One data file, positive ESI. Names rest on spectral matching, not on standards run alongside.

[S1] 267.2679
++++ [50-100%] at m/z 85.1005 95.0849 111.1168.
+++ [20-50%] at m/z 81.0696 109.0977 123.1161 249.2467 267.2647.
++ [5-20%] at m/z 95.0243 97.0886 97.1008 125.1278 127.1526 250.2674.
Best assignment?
Composition C18H35O+; not identified further. (p = 1.00). Retention time: 8.2 min.
Ranked candidates for C18H36O2 [M+H-H2O]+: 10% stearic acid, CCCCCCCCCCCCCCCCCC(=O)O; 90% none of these
Peak formulas, by exact mass: 81.0696 C6H9+ loss of C12H26O; 85.1005 C6H13+ loss of C12H22O; 95.0849 C7H11+ loss of C11H24O; 97.1008 C7H13+ loss of C11H22O; 111.1168 C8H15+ loss of C10H20O; 123.1161 C9H15+ loss of C9H20O; 267.2647 precursor

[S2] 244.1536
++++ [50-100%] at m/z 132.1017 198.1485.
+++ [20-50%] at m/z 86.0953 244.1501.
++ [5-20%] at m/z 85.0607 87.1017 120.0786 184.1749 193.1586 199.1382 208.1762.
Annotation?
Composition C12H22NO4+; not identified further. (p = 1.00). Retention time: 4.5 min.
Peak formulas, by exact mass: 86.0953 C5H12N+ loss of C7H10O4; 132.1017 C6H14NO2+ loss of C6H8O2; 198.1485 C11H20NO2+ loss of CH2O2

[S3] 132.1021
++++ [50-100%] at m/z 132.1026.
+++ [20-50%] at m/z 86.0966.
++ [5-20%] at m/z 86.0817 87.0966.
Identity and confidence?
Likely formula C6H13NO2 ([M+H]+, ion C6H14NO2+). (p = 0.96). Retention time: 4.2 min.
Ranked candidates for C6H13NO2 [M+H]+: 30% Isoleucine, CCC(C)C(N)C(=O)O; 6% Leucine, CC(C)CC(N)C(=O)O; 64% none of these
Peak formulas, by exact mass: 86.0966 C5H12N+ loss of CH2O2; 132.1026 precursor

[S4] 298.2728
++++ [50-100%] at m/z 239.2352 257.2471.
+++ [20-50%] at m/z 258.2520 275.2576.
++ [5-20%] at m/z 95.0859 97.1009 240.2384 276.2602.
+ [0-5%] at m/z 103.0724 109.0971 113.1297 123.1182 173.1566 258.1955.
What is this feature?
Composition C18H36NO2+; not identified further. (p = 0.95). Retention time: 7.7 min.
Peak formulas, by exact mass: 95.0859 C7H11+; 97.1009 C7H13+; 123.1182 C9H15+ loss of C9H21NO2; 239.2352 C16H31O+ loss of C2H5NO; 257.2471 C16H33O2+ loss of C2H3N

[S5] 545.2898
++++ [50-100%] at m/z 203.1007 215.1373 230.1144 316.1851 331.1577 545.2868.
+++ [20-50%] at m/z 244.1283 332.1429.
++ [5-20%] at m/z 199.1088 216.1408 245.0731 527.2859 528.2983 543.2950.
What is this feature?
Likely formula C23H40N6O9 ([M+H]+, ion C23H41N6O9+). (p = 0.96). Retention time: 1.4 min.
Ranked candidates for C23H40N6O9 [M+H]+: 11% CC(C)C(NC(=O)C1CCCN1C(=O)C(NC(=O)C(CCC(N)=O)NC(=O)C(N)C(C)O)C(C)O)C(=O)O (in silico); 9% CCC(C)C(N)C(=O)NC(C(=O)NC(C(=O)NC(CC(N)=O)C(=O)N1CCCC1C(=O)O)C(C)O)C(C)O; 80% none of these
Peak formulas, by exact mass: 199.1088 C9H15N2O3+; 230.1144 C9H16N3O4+; 244.1283 C10H18N3O4+; 527.2859 C23H39N6O8+ loss of H2O; 545.2868 precursor

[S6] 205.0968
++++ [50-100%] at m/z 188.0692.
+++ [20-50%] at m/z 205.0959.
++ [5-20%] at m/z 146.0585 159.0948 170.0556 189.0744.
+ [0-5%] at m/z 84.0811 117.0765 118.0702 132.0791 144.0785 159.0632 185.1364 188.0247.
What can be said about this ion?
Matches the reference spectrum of Tryptophan. Formula C11H12N2O2, ion [M+H]+, structure C(c1c[nH]c2ccccc12)C(N)C(=O)O. Could also be O=C(O)CNCc1c[nH]c2ccccc12. Retention time: 1.5 min.
Peak formulas, by exact mass: 132.0791 C9H10N+ loss of C2H3NO2; 146.0585 C9H8NO+ loss of C2H5NO; 188.0692 C11H10NO2+ loss of NH3; 205.0959 precursor

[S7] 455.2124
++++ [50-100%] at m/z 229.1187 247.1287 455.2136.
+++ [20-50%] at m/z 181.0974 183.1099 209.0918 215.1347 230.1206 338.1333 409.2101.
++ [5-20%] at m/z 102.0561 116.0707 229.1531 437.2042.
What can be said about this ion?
Composition C20H31N4O8+; not identified further. (p = 0.94). Retention time: 2.4 min.
Peak formulas, by exact mass: 102.0561 C4H8NO2+; 116.0707 C5H10NO2+; 181.0974 C9H13N2O2+; 183.1099 C4H15N4O4+; 209.0918 C10H13N2O3+; 229.1187 C10H17N2O4+; 229.1531 C11H21N2O3+; 247.1287 C10H19N2O5+; 338.1333 C15H20N3O6+ loss of C5H11NO2; 409.2101 C19H29N4O6+ loss of CH2O2; 437.2042 C20H29N4O7+ loss of H2O; 455.2136 precursor

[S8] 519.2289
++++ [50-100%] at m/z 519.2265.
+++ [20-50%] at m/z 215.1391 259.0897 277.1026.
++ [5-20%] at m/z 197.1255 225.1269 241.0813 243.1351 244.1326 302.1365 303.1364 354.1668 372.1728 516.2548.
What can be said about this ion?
Likely formula C21H34N4O11 ([M+H]+, ion C21H35N4O11+). (p = 0.92). Retention time: 1.3 min.
Peak formulas, by exact mass: 197.1255 C5H17N4O4+; 215.1391 C10H19N2O3+; 225.1269 C16H17O+; 241.0813 C10H13N2O5+; 244.1326 C15H18NO2+; 277.1026 C10H17N2O7+; 302.1365 C12H20N3O6+; 303.1364 C9H23N2O9+; 354.1668 C16H24N3O6+ loss of C5H11NO5; 519.2265 precursor

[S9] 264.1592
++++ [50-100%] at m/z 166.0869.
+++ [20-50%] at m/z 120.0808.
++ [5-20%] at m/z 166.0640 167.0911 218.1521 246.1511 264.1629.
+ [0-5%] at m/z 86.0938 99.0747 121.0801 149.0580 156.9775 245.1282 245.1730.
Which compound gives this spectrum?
[M+H]+ of C15H21NO3. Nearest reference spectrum Phe-C6:0, C(CCCC)C(=O)NC(Cc1ccccc1)C(=O)O; the fit is partial, so an isomer is as likely. Retention time: 4.3 min.
Peak formulas, by exact mass: 120.0808 C8H10N+ loss of C7H12O3; 149.0580 C9H9O2+ loss of C6H13NO; 166.0869 C9H12NO2+ loss of C6H10O; 218.1521 C14H20NO+ loss of CH2O2

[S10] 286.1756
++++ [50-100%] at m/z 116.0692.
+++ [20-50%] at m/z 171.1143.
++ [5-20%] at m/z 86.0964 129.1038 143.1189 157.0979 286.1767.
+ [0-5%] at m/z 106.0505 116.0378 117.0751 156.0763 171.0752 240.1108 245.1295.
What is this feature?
Likely formula C13H23N3O4 ([M+H]+, ion C13H24N3O4+). (p = 0.91). Retention time: 2.0 min.
Ranked candidates for C13H23N3O4 [M+H]+: 5% Ala-Val-Pro, CC(N)C(=O)NC(C(=O)N1CCCC1C(=O)O)C(C)C; 5% CC(C)CC(N)C(=O)NCC(=O)N1CCCC1C(=O)O; 4% Gly-Leu-Pro, CC(C)CC(NC(=O)CN)C(=O)N1CCCC1C(=O)O; 86% none of these
Peak formulas, by exact mass: 86.0964 C5H12N+; 116.0692 C5H10NO2+ loss of C8H14N2O2; 129.1038 C6H13N2O+ loss of C7H11NO3; 143.1189 C7H15N2O+ loss of C6H9NO3; 157.0979 C7H13N2O2+ loss of C6H11NO2; 171.1143 C8H15N2O2+ loss of C5H9NO2; 286.1767 precursor

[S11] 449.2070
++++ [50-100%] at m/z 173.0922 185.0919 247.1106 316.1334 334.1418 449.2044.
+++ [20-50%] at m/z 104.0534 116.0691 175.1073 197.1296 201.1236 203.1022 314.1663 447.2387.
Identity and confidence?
Likely formula C18H32N4O7S ([M+H]+, ion C18H33N4O7S+). (p = 0.96). Retention time: 2.0 min.
Ranked candidates for C18H32N4O7S [M+H]+: 43% CSCCC(NC(=O)C(NC(=O)C(N)C(C)O)C(C)O)C(=O)N1CCCC1C(=O)O; 57% none of these
Peak formulas, by exact mass: 104.0534 C4H10NS+; 173.0922 C7H13N2O3+; 175.1073 C7H15N2O3+; 185.0919 C8H13N2O3+; 197.1296 C10H17N2O2+; 201.1236 C9H17N2O3+; 203.1022 C8H15N2O4+; 247.1106 C10H19N2O3S+; 316.1334 C13H22N3O4S+ loss of C5H11NO3; 449.2044 precursor

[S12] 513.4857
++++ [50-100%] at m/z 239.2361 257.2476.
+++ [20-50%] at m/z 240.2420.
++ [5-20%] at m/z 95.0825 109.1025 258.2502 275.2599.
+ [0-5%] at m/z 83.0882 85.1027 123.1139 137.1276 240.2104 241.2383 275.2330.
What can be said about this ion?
Composition C32H65O4+; not identified further. (p = 0.96). Retention time: 7.7 min.
Peak formulas, by exact mass: 109.1025 C8H13+; 239.2361 C16H31O+; 257.2476 C16H33O2+; 275.2599 C16H35O3+

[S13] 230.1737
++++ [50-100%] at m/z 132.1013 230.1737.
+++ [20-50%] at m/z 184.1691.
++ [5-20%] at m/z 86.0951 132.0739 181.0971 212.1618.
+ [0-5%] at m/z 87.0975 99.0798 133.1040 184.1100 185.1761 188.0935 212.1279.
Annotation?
Likely formula C12H23NO3 ([M+H]+, ion C12H24NO3+). (p = 0.97). Retention time: 4.2 min.
Peak formulas, by exact mass: 86.0951 C5H12N+ loss of C7H12O3; 132.1013 C6H14NO2+ loss of C6H10O; 184.1691 C11H22NO+ loss of CH2O2; 212.1618 C12H22NO2+ loss of H2O; 230.1737 precursor

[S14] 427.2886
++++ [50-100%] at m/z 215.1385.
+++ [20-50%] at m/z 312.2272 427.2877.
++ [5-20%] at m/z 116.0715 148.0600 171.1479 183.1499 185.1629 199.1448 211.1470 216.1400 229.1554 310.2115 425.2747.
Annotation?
Likely formula C21H38N4O5 ([M+H]+, ion C21H39N4O5+). (p = 0.94). Retention time: 2.7 min.
Peak formulas, by exact mass: 116.0715 C5H10NO2+; 148.0600 C5H10NO4+; 171.1479 C9H19N2O+; 183.1499 C10H19N2O+; 185.1629 C10H21N2O+; 199.1448 C10H19N2O2+; 211.1470 C16H19+; 215.1385 C10H19N2O3+; 229.1554 C11H21N2O3+ loss of C10H18N2O2; 310.2115 C16H28N3O3+ loss of C5H11NO2; 312.2272 C16H30N3O3+ loss of C5H9NO2; 427.2877 precursor

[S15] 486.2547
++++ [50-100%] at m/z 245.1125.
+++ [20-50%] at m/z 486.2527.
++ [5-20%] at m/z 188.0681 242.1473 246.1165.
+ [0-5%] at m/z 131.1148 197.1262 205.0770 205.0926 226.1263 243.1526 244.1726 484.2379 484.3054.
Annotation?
Composition C21H36N5O8+; not identified further. (p = 1.00). Retention time: 1.1 min.
Peak formulas, by exact mass: 245.1125 C10H17N2O5+; 486.2527 precursor

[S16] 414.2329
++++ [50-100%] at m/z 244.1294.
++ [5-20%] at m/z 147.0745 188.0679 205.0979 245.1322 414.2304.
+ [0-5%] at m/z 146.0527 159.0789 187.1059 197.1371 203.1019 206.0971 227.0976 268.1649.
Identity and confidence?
Likely formula C18H31N5O6 ([M+H]+, ion C18H32N5O6+). (p = 0.96). Retention time: 1.2 min.
Ranked candidates for C18H31N5O6 [M+H]+: 6% CC(N)C(=O)NC(C(=O)N1CCCC1C(=O)NC(CCC(N)=O)C(=O)O)C(C)C (in silico); 6% CCC(C)C(NC(=O)CN)C(=O)N1CCCC1C(=O)NC(CCC(N)=O)C(=O)O (in silico); 4% CC(C)CC(NC(=O)CN)C(=O)N1CCCC1C(=O)NC(CCC(N)=O)C(=O)O (in silico); 84% none of these
Peak formulas, by exact mass: 205.0979 C11H13N2O2+; 244.1294 C10H18N3O4+ loss of C8H14N2O2; 414.2304 precursor

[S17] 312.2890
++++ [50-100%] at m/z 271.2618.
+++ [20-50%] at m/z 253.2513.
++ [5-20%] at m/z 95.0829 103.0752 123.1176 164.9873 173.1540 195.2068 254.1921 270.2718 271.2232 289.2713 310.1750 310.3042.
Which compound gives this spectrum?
Composition C19H38NO2+; not identified further. (p = 0.97). Retention time: 8.0 min.
Peak formulas, by exact mass: 103.0752 C5H11O2+; 123.1176 C9H15+ loss of C10H23NO2; 173.1540 C10H21O2+ loss of C9H17N; 253.2513 C17H33O+ loss of C2H5NO; 271.2618 C17H35O2+ loss of C2H3N

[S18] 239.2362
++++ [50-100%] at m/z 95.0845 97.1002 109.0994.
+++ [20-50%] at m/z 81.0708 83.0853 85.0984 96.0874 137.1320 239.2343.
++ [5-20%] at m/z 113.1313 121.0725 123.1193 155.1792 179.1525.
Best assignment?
Composition C16H31O+; not identified further. (p = 1.00). Retention time: 7.6 min.
Peak formulas, by exact mass: 81.0708 C6H9+ loss of C10H22O; 83.0853 C6H11+ loss of C10H20O; 95.0845 C7H11+ loss of C9H20O; 97.1002 C7H13+ loss of C9H18O; 109.0994 C8H13+ loss of C8H18O; 113.1313 C8H17+ loss of C8H14O; 137.1320 C10H17+ loss of C6H14O; 155.1792 C11H23+ loss of C5H8O; 239.2343 precursor

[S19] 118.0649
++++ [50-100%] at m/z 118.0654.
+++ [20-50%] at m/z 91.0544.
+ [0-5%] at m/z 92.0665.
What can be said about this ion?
Composition C8H8N+; not identified further. (p = 0.91). Retention time: 1.2 min.
Peak formulas, by exact mass: 91.0544 C7H7+ loss of HCN; 118.0654 precursor

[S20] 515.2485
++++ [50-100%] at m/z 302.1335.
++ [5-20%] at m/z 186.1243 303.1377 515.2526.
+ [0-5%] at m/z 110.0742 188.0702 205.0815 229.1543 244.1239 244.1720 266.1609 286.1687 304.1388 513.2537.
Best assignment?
Likely formula C21H34N6O9 ([M+H]+, ion C21H35N6O9+). (p = 0.91). Retention time: 1.2 min.
Ranked candidates for C21H34N6O9 [M+H]+: 13% CC(C)C(NC(=O)C(N)CC(N)=O)C(=O)N1CCCC1C(=O)NCC(=O)NC(CCC(=O)O)C(=O)O (in silico); 87% none of these
Peak formulas, by exact mass: 186.1243 C8H16N3O2+

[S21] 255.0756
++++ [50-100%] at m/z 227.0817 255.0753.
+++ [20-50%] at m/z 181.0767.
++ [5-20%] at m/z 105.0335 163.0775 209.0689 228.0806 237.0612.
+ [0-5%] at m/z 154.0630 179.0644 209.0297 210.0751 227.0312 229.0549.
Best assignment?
Likely formula C14H10N2O3 ([M+H]+, ion C14H11N2O3+). (p = 0.97). Retention time: 4.0 min.
Ranked candidates for C14H10N2O3 [M+H]+: 15% 9H-Pyrido(3,4-b)indole-3-carboxylic acid, 1-acetyl-, CC(=O)c1nc(C(=O)O)cc2c1[nH]c1ccccc12; 10% O=C(O)c1cc2c([nH]c3ccccc32)c(C=CO)n1 (in silico); 75% none of these
Peak formulas, by exact mass: 105.0335 C7H5O+ loss of C7H6N2O2; 181.0767 C12H9N2+ loss of C2H2O3; 209.0689 C13H9N2O+ loss of CH2O2; 227.0817 C13H11N2O2+ loss of CO; 255.0753 precursor

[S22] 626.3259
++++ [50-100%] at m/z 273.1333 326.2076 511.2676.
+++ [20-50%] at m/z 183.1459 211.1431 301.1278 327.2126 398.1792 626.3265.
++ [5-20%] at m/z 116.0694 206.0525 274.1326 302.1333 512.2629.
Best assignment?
Likely formula C31H43N7O7 ([M+H]+, ion C31H44N7O7+). (p = 0.96). Retention time: 4.4 min.
Peak formulas, by exact mass: 211.1431 C11H19N2O2+; 626.3265 precursor

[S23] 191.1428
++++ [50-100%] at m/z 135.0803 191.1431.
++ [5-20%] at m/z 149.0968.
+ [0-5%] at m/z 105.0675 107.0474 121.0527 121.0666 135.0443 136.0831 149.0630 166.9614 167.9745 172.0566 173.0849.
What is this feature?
Composition C13H19O+; not identified further. (p = 1.00). Retention time: 5.0 min.
Peak formulas, by exact mass: 107.0474 C7H7O+ loss of C6H12; 135.0803 C9H11O+ loss of C4H8; 149.0968 C10H13O+ loss of C3H6; 191.1431 precursor

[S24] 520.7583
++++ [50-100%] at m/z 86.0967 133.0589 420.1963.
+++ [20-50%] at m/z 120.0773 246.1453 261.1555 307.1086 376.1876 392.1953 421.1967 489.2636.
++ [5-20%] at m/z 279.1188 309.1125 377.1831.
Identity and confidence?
No annotation. Retention time: 4.9 min.

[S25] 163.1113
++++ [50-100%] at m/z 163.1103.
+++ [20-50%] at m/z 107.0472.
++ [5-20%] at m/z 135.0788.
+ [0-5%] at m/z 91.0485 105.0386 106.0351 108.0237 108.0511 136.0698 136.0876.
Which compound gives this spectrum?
Composition C11H15O+; not identified further. (p = 1.00). Retention time: 4.1 min.
Ranked candidates for C11H16O2 [M+H-H2O]+: 18% 1-(4-ethoxyphenyl)propan-1-ol, CCOc1ccc(C(O)CC)cc1; 82% none of these
Peak formulas, by exact mass: 107.0472 C7H7O+ loss of C4H8; 135.0788 C9H11O+ loss of C2H4; 163.1103 precursor

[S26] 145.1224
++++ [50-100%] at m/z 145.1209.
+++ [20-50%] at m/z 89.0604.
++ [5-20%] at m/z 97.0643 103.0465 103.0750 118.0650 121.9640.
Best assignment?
Likely formula C8H16O2 ([M+H]+, ion C8H17O2+). (p = 0.96). Retention time: 4.6 min.
Ranked candidates for C8H16O2 [M+H]+: 44% octanoate, CCCCCCCC(=O)O; 21% Methyl heptanoate, CCCCCCC(=O)OC; 5% 6-Methylheptanoic acid, CC(C)CCCCC(=O)O; 5% 2-Methylheptanoic acid, CCCCCC(C)C(=O)O; 3% Valproic acid, CCCC(CCC)C(=O)O; 22% none of these
Peak formulas, by exact mass: 97.0643 C6H9O+ loss of C2H8O; 103.0750 C5H11O2+ loss of C3H6; 145.1209 precursor

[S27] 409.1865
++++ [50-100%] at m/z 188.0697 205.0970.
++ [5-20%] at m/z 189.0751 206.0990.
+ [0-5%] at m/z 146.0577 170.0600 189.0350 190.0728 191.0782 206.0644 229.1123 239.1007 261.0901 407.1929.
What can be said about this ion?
Composition C22H25N4O4+; not identified further. (p = 0.99). Retention time: 1.0 min.
Peak formulas, by exact mass: 188.0697 C11H10NO2+; 205.0970 C11H13N2O2+

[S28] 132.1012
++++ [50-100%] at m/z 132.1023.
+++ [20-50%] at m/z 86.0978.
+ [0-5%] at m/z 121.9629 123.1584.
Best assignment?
Likely formula C6H13NO2 ([M+H]+, ion C6H14NO2+). (p = 0.95). Retention time: 6.5 min.
Ranked candidates for C6H13NO2 [M+H]+: 30% Isoleucine, CCC(C)C(N)C(=O)O; 4% Leucine, CC(C)CC(N)C(=O)O; 66% none of these
Peak formulas, by exact mass: 86.0978 C5H12N+ loss of CH2O2; 132.1023 precursor

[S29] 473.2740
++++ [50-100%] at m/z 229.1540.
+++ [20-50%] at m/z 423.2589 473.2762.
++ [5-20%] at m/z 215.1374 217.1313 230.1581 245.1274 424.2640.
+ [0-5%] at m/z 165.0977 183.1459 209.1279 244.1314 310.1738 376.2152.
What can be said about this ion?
Likely formula C25H36N4O5 ([M+H]+, ion C25H37N4O5+). (p = 0.98). Retention time: 3.2 min.
Ranked candidates for C25H36N4O5 [M+H]+: 6% CCC(C)C(NC(=O)C1CCCN1C(=O)C(Cc1ccccc1)NC(=O)C1CCCN1)C(=O)O (in silico); 3% CC(C)CC(NC(=O)C1CCCN1C(=O)C(Cc1ccccc1)NC(=O)C1CCCN1)C(=O)O (in silico); 3% CCC(C)C(NC(=O)C1CCCN1C(=O)C1CCCN1C(=O)C(N)Cc1ccccc1)C(=O)O (in silico); 88% none of these
Peak formulas, by exact mass: 209.1279 C11H17N2O2+; 215.1374 C10H19N2O3+; 229.1540 C11H21N2O3+; 245.1274 C14H17N2O2+; 310.1738 C15H24N3O4+ loss of C10H13NO; 423.2589 C21H35N4O5+ loss of C4H2

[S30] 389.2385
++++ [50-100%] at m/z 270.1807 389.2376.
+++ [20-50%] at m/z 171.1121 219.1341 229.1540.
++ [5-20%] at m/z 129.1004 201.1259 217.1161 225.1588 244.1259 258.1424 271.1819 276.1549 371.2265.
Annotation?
Likely formula C17H32N4O6 ([M+H]+, ion C17H33N4O6+). (p = 0.99). Retention time: 2.0 min.
Ranked candidates for C17H32N4O6 [M+H]+: 6% CC(N)C(=O)NC(C(=O)NC(C(=O)NC(C(=O)O)C(C)O)C(C)C)C(C)C; 4% CC(C)CC(N)C(=O)NCC(=O)NC(C(=O)NC(C(=O)O)C(C)O)C(C)C (in silico); 90% none of these
Peak formulas, by exact mass: 129.1004 C6H13N2O+; 171.1121 C8H15N2O2+; 201.1259 C14H17O+ loss of C3H16N4O5; 217.1161 C9H17N2O4+ loss of C8H16N2O2; 219.1341 C9H19N2O4+ loss of C8H14N2O2; 225.1588 C12H21N2O2+ loss of C5H12N2O4; 229.1540 C11H21N2O3+ loss of C6H12N2O3; 258.1424 C11H20N3O4+ loss of C6H13NO2; 270.1807 C13H24N3O3+ loss of C4H9NO3; 276.1549 C11H22N3O5+ loss of C6H11NO; 371.2265 C17H31N4O5+ loss of H2O; 389.2376 precursor

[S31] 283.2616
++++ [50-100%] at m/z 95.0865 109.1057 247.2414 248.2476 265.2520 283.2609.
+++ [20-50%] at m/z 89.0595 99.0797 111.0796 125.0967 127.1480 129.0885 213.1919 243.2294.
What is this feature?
Composition C18H35O2+; not identified further. (p = 0.97). Retention time: 7.3 min.
Ranked candidates for C18H34O2 [M+H]+: 33% 5-tetradecyloxolan-2-one, CCCCCCCCCCCCCCC1CCC(=O)O1; 67% none of these
Peak formulas, by exact mass: 95.0865 C7H11+ loss of C11H24O2; 99.0797 C6H11O+ loss of C12H24O; 111.0796 C7H11O+ loss of C11H24O; 125.0967 C8H13O+ loss of C10H22O; 127.1480 C9H19+ loss of C9H16O2; 243.2294 C15H31O2+ loss of C3H4; 247.2414 C18H31+ loss of 2 H2O; 265.2520 C18H33O+ loss of H2O; 283.2609 precursor

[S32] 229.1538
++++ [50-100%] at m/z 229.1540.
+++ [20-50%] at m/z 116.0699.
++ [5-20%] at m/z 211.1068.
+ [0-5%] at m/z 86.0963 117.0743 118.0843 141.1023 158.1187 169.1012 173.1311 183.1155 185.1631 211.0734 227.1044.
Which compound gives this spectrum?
Composition C11H21N2O3+; not identified further. Possibly formed in the source. (p = 1.00). Retention time: 1.6 min.
Peak formulas, by exact mass: 86.0963 C5H12N+ loss of C6H9NO3; 116.0699 C5H10NO2+ loss of C6H11NO; 141.1023 C7H13N2O+ loss of C4H8O2; 158.1187 C8H16NO2+ loss of C3H5NO; 229.1540 precursor

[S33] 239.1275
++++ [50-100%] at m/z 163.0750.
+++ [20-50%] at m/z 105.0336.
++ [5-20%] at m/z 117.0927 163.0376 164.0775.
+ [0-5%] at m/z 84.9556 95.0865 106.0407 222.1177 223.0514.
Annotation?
Likely formula C13H18O4 ([M+H]+, ion C13H19O4+). Likely class: Benzene and substituted derivatives. (p = 0.99). Retention time: 4.1 min.
Ranked candidates for C13H18O4 [M+H]+: 30% 1-(2-hydroxypropoxy)propan-2-yl benzoate, CC(O)COCC(C)OC(=O)c1ccccc1; 12% 3-(3-hydroxypropoxy)propyl benzoate, O=C(OCCCOCCCO)c1ccccc1; 6% 2-(2-hydroxypropoxy)propyl benzoate, CC(O)COC(C)COC(=O)c1ccccc1; 6% 1-(1-hydroxypropan-2-yloxy)propan-2-yl benzoate, CC(CO)OCC(C)OC(=O)c1ccccc1; 3% 2-(1-hydroxypropan-2-yloxy)propyl benzoate, CC(CO)OC(C)COC(=O)c1ccccc1; 43% none of these
Peak formulas, by exact mass: 105.0336 C7H5O+ loss of C6H14O3; 117.0927 C6H13O2+ loss of C7H6O2; 163.0750 C10H11O2+ loss of C3H8O2

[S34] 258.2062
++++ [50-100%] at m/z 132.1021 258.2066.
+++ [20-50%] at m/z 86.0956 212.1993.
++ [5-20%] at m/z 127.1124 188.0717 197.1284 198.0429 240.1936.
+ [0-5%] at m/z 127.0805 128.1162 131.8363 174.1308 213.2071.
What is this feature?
Likely formula C14H27NO3 ([M+H]+, ion C14H28NO3+). (p = 0.95). Retention time: 5.0 min.
Ranked candidates for C14H27NO3 [M+H]+: 14% Leu-C8:0, CCCCCCCC(=O)NC(CC(C)C)C(=O)O; 6% 3-methyl-2-(octanoylamino)pentanoic acid, CCCCCCCC(=O)NC(C(=O)O)C(C)CC (in silico); 80% none of these
Peak formulas, by exact mass: 86.0956 C5H12N+ loss of C9H16O3; 127.1124 C8H15O+ loss of C6H13NO2; 132.1021 C6H14NO2+ loss of C8H14O; 212.1993 C13H26NO+ loss of CH2O2; 240.1936 C14H26NO2+ loss of H2O; 258.2066 precursor

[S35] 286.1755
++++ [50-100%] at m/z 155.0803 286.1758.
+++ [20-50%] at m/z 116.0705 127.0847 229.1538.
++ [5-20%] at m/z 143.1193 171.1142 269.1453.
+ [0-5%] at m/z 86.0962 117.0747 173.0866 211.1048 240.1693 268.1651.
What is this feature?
Likely formula C13H23N3O4 ([M+H]+, ion C13H24N3O4+). (p = 0.96). Retention time: 1.3 min.
Ranked candidates for C13H23N3O4 [M+H]+: 20% Gly-Pro-Ile, CCC(C)C(NC(=O)C1CCCN1C(=O)CN)C(=O)O; 17% Gly-Pro-Leu, CC(C)CC(NC(=O)C1CCCN1C(=O)CN)C(=O)O; 63% none of these
Peak formulas, by exact mass: 86.0962 C5H12N+; 116.0705 C5H10NO2+ loss of C8H14N2O2; 127.0847 C6H11N2O+ loss of C7H13NO3; 143.1193 C7H15N2O+ loss of C6H9NO3; 155.0803 C7H11N2O2+ loss of C6H13NO2; 171.1142 C8H15N2O2+ loss of C5H9NO2; 229.1538 C11H21N2O3+ loss of C2H3NO; 240.1693 C12H22N3O2+ loss of CH2O2; 268.1651 C13H22N3O3+ loss of H2O; 286.1758 precursor

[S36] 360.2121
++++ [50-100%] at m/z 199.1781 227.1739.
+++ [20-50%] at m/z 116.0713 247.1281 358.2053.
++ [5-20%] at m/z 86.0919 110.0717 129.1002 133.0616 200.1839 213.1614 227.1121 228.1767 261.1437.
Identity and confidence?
Likely formula C16H29N3O6 ([M+H]+, ion C16H30N3O6+). (p = 0.96). Retention time: 1.6 min.
Ranked candidates for C16H29N3O6 [M+H]+: 11% Leu-Leu-Asp, CC(C)CC(N)C(=O)NC(CC(C)C)C(=O)NC(CC(=O)O)C(=O)O; 10% Ile-Ile-Asp, CCC(C)C(N)C(=O)NC(C(=O)NC(CC(=O)O)C(=O)O)C(C)CC; 10% Leu-Ile-Asp, CCC(C)C(NC(=O)C(N)CC(C)C)C(=O)NC(CC(=O)O)C(=O)O; 10% Ile-Leu-Asp, CCC(C)C(N)C(=O)NC(CC(C)C)C(=O)NC(CC(=O)O)C(=O)O; 59% none of these
Peak formulas, by exact mass: 110.0717 C5H8N3+; 116.0713 C5H10NO2+; 129.1002 C6H13N2O+; 133.0616 C4H9N2O3+; 199.1781 C11H23N2O+ loss of C5H7NO5; 213.1614 C11H21N2O2+ loss of C5H9NO4; 227.1739 C12H23N2O2+ loss of C4H7NO4; 247.1281 C10H19N2O5+ loss of C6H11NO; 261.1437 C11H21N2O5+ loss of C5H9NO

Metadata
Organism or sample type: Staphylococcus epidermidis
Acquired on: maXis
Medium: Tryptic Soy Broth
Material: bacterial culture supernatant extract
Setting: healthy human skin isolate
Extract: methanol
Dataset: Staphylococcus healthy skin isolates
MassIVE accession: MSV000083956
